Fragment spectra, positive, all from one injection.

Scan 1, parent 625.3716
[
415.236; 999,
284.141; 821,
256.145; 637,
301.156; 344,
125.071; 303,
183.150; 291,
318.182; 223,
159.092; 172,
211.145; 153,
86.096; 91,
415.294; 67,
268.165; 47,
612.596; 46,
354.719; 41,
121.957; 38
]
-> Ion C33H49N6O6+, likely [M+H]+ of C33H48N6O6; structure open. Eluted at 363 s.

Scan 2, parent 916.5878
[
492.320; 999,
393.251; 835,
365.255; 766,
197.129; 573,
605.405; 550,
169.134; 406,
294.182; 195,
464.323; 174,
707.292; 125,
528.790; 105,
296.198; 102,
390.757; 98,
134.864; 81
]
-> No confident match or formula. Eluted at 365 s.

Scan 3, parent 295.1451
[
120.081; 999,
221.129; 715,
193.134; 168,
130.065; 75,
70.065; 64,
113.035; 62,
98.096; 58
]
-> Ion C18H19N2O2+, likely [M+H]+ of C18H18N2O2; structure open. Eluted at 366 s.

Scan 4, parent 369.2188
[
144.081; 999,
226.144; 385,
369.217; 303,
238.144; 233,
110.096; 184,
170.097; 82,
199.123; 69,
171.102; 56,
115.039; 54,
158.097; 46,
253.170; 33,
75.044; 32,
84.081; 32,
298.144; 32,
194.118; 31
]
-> [M+H]+ of Hirsutine (C22H28N2O3); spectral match. C12CC(C(=COC)C(=O)OC)C(CC)CN1CCc1c2[nH]c2ccccc12 Isomers are not excluded. Eluted at 369 s.

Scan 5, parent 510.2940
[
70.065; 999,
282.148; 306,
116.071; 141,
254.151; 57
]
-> Ion C24H40N5O7+, likely [M+H]+ of C24H39N5O7; structure open. Eluted at 370 s.
Ranked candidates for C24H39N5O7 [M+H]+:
  CCC(C)C(NC(=O)C1CCCN1C(=O)C(CO)NC(=O)C1CCCN1)C(=O)N1CCCC1C(=O)O (in silico) (16%)
  CCC(C)C(NC(=O)C1CCCN1C(=O)C1CCCN1C(=O)C(N)CO)C(=O)N1CCCC1C(=O)O (in silico) (5%)
  not listed (79%)

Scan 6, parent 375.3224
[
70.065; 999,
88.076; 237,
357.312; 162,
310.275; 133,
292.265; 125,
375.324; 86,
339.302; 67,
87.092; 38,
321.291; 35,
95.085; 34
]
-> Ion C20H43N2O4+, likely [M+H]+ of C20H42N2O4; structure open. Eluted at 370 s.

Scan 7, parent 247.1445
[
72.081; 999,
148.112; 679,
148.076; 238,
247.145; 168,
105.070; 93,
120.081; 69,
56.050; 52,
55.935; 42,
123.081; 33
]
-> Ion formula C14H19N2O2+; adduct and structure open. Eluted at 371 s.

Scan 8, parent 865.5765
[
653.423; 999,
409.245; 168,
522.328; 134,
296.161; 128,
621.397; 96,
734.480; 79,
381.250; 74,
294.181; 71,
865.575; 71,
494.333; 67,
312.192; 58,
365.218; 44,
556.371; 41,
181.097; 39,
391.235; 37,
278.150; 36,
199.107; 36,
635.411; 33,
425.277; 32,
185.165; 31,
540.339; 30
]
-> Not annotated. Eluted at 371 s.

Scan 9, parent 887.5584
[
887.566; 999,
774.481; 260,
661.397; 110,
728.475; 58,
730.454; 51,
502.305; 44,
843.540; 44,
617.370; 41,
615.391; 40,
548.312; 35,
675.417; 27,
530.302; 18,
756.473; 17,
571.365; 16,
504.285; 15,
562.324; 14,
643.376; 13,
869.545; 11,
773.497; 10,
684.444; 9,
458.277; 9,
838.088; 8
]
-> Unassigned. Eluted at 371 s.

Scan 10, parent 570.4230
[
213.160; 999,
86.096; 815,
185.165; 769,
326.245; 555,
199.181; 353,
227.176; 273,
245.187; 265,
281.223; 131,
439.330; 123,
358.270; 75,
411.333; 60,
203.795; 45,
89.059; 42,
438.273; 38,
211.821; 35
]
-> Ion C29H56N5O6+, likely [M+H]+ of C29H55N5O6; structure open. Eluted at 372 s.

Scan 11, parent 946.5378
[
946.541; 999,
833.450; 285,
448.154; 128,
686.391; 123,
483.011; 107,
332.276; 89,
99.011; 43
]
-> No confident match or formula. Eluted at 373 s.

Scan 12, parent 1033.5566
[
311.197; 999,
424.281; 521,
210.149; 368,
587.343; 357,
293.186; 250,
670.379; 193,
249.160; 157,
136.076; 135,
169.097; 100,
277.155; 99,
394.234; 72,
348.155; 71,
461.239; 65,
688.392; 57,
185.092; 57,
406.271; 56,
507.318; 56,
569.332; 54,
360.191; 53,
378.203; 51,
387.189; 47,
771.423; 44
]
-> Unknown. Eluted at 374 s.

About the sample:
Organism or sample type: Burkholderia
Mass spectrometer: Orbitrap ID-X
Extract: butanol
Medium: M20
Method: Orbitrap ID-X LC-MS/MS
Dataset: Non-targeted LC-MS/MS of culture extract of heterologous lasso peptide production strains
